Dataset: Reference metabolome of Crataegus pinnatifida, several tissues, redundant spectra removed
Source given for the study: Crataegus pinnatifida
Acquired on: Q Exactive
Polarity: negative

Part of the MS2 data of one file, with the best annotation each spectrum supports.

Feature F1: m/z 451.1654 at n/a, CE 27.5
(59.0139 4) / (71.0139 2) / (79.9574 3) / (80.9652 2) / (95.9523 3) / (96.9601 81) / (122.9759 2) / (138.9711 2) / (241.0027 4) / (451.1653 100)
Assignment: Fragment formulas: 241.0027 C6H9O8S-, 96.9601 HO4S-, 59.0139 C2H3O2-. Likely formula C19H32O10S ([M-H]-, ion C19H31O10S-).

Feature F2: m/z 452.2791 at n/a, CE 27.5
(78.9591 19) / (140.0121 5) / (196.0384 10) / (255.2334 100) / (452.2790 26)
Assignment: Fragment formulas: 255.2334 C16H31O2-, 196.0384 C5H11NO5P-, 140.0121 C2H7NO4P-, 78.9591 O3P-. Level 3: LPE 16:0 | C21H44NO7P | [M-H]-. The spectrum gives chain length, not branching or attachment site.

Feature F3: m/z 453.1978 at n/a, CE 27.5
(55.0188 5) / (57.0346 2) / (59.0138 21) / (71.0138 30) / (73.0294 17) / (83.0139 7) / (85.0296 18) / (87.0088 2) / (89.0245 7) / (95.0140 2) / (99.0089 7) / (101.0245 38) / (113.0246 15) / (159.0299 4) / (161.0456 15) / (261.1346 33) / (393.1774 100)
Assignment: Fragments: 393.1774 C17H29O10-, 101.0245 C4H5O3-. Composition C19H33O12-; not identified further.

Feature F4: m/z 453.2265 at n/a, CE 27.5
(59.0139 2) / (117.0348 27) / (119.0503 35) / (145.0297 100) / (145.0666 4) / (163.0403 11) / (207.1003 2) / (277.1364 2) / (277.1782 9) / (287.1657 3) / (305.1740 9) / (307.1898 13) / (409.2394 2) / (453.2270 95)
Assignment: Unknown.

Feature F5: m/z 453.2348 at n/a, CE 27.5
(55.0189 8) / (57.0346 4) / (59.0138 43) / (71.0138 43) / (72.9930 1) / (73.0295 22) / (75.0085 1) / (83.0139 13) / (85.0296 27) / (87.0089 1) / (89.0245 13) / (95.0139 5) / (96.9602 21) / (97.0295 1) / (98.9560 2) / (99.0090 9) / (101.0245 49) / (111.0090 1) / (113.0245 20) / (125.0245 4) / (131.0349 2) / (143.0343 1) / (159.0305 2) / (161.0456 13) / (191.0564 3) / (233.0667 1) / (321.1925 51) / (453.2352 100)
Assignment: Assigned ions: 321.1925 C15H29O7-, 101.0245 C4H5O3-, 71.0138 C3H3O2-, 59.0138 C2H3O2-. Likely formula C20H38O11 ([M-H]-, ion C20H37O11-). Class: Fatty Acyls.

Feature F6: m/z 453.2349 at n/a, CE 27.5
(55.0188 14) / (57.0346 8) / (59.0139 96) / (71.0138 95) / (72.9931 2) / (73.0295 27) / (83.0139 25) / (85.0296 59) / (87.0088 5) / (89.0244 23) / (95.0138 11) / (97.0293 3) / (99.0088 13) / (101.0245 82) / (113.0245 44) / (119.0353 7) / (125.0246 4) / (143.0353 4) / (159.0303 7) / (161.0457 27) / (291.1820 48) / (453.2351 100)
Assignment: Fragments: 291.1820 C14H27O6-, 113.0245 C5H5O3-, 101.0245 C4H5O3-, 85.0296 C4H5O2-, 71.0138 C3H3O2-, 59.0139 C2H3O2-. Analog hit: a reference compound | CC(C)CCC(O)CCOC1OC(CO)C(O)C(O)C1OC1OC(CO)C(O)C(O)C1O | [M-H]- | delta -15.9949 | -O. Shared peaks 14, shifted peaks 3. So [M-H]- of C20H38O11. Reads as one oxygen fewer (a deoxy form).

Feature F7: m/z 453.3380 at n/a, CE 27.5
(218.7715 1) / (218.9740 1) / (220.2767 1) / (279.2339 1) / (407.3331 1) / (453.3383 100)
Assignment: Assigned ions: 407.3331 C29H43O-, 279.2339 C18H31O2-. Composition C30H45O3-; not identified further.

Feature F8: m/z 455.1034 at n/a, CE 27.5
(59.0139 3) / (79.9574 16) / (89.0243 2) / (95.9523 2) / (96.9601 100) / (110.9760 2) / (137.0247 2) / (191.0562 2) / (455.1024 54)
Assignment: Likely formula C20H24O10S ([M-H]-, ion C20H23O10S-).

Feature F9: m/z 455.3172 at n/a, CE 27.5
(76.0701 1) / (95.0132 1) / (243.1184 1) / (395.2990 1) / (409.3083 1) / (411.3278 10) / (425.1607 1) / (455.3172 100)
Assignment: Fragments: 411.3278 C28H43O2-, 243.1184 C19H15-, 95.0132 C5H3O2-. Composition C29H43O4-; not identified further.

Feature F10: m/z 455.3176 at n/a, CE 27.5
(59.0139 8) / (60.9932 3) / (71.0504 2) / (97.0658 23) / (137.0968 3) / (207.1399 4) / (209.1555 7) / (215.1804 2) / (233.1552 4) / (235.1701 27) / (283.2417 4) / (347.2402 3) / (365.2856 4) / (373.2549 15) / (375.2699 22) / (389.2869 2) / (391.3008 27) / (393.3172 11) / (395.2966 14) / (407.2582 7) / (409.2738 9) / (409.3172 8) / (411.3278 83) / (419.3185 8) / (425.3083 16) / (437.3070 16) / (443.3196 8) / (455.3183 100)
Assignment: Fragments: 411.3278 C28H43O2-, 391.3008 C28H39O-, 235.1701 C15H23O2-, 97.0658 C6H9O-. Composition C29H43O4-; not identified further.

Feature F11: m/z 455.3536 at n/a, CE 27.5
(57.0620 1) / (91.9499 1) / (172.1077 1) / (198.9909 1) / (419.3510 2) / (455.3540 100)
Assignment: Not annotated.

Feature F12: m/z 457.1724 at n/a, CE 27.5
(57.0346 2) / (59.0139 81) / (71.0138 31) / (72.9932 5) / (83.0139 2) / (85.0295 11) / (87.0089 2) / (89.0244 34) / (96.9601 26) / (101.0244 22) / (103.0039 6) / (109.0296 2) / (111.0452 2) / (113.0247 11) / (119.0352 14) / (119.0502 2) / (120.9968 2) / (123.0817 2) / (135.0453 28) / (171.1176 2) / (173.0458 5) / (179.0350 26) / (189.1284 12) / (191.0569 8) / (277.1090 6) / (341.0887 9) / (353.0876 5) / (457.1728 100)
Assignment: Peaks explained: 135.0453 C8H7O2-, 89.0244 C3H5O3-, 71.0138 C3H3O2-, 59.0139 C2H3O2-. Likely formula C21H30O11 ([M-H]-, ion C21H29O11-).

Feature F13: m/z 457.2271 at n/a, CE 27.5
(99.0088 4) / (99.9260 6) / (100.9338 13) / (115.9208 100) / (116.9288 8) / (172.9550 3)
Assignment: No confident match or formula.

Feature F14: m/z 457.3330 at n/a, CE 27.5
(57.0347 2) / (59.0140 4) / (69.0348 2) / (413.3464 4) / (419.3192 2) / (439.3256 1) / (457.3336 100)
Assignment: Composition C29H45O4-; not identified further. Class: Steroids and steroid derivatives.

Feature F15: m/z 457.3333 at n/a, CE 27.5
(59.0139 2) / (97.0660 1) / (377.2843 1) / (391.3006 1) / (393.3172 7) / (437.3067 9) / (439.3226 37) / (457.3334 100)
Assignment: Main product ions: 439.3226 C29H43O3-, 393.3172 C28H41O-, 59.0139 C2H3O2-. Composition C29H45O4-; not identified further.

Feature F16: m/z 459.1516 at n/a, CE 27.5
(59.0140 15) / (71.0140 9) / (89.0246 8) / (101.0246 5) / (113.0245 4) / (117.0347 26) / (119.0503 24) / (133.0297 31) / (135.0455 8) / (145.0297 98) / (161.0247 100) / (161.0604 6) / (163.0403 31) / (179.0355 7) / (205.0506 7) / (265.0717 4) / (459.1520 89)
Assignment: Fragment formulas: 163.0403 C9H7O3-, 161.0247 C9H5O3-, 145.0297 C9H5O2-, 133.0297 C8H5O2-. Likely formula C20H28O12 ([M-H]-, ion C20H27O12-). Class: Fatty Acyls.
Chance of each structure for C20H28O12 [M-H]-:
  0.22 O=C(C=Cc1ccc(O)cc1)OCC1OC(OCC(O)C(O)C(O)CO)C(O)C(O)C1O (in silico)
  0.78 other

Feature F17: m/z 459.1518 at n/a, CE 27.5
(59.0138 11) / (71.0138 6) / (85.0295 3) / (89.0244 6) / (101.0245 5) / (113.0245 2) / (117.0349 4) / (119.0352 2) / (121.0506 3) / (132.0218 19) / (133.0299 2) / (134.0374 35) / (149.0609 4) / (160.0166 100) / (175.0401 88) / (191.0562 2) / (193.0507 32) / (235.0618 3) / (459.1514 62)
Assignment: Peaks explained: 193.0507 C10H9O4-, 175.0401 C10H7O3-, 71.0138 C3H3O2-, 59.0138 C2H3O2-. Likely formula C20H28O12 ([M-H]-, ion C20H27O12-). Class: Fatty Acyls.
Chance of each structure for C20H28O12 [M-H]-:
  0.19 COc1cc(C=CC(=O)OCC2OC(OCC(O)C(O)CO)C(O)C(O)C2O)ccc1O (in silico)
  0.81 other

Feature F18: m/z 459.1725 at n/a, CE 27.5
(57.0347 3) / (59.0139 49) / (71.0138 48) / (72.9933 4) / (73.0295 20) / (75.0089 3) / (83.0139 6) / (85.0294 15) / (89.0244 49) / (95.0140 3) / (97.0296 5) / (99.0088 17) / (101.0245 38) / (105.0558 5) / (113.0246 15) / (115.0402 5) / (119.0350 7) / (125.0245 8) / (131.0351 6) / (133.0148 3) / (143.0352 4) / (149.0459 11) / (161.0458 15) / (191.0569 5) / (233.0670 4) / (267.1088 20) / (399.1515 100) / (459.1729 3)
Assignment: Fragment formulas: 399.1515 C15H27O12-, 101.0245 C4H5O3-, 89.0244 C3H5O3-, 73.0295 C3H5O2-, 71.0138 C3H3O2-, 59.0139 C2H3O2-. Composition C17H31O14-; not identified further.
Chance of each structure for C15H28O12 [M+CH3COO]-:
  0.05 CC(OC1OC(COC2OCC(O)(CO)C2O)C(O)C(O)C1O)C(O)CO (in silico)
  0.04 CC(O)(CO)COC1OC(COC2OCC(O)(CO)C2O)C(O)C(O)C1O (in silico)
  0.04 CC(O)C(CO)OC1OC(COC2OCC(O)(CO)C2O)C(O)C(O)C1O (in silico)
  0.87 other

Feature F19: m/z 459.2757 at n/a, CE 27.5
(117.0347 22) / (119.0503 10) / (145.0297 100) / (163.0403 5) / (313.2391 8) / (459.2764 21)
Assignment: Fragments: 313.2391 C18H33O4-, 163.0403 C9H7O3-, 145.0297 C9H5O2-, 119.0503 C8H7O-, 117.0347 C8H5O-. Likely formula C27H40O6 ([M-H]-, ion C27H39O6-).
Chance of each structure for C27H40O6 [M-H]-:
  0.12 O=C(O)CCCCCCCC1OC1CCCCCCCCOC(=O)C=Cc1ccc(O)cc1 (in silico)
  0.88 other

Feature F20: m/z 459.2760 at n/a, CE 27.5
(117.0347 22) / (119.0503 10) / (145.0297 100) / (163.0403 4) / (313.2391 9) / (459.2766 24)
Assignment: Main product ions: 145.0297 C9H5O2-, 117.0347 C8H5O-. Likely formula C27H40O6 ([M-H]-, ion C27H39O6-).
Chance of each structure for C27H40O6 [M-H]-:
  0.12 O=C(O)CCCCCCCC1OC1CCCCCCCCOC(=O)C=Cc1ccc(O)cc1 (in silico)
  0.88 other
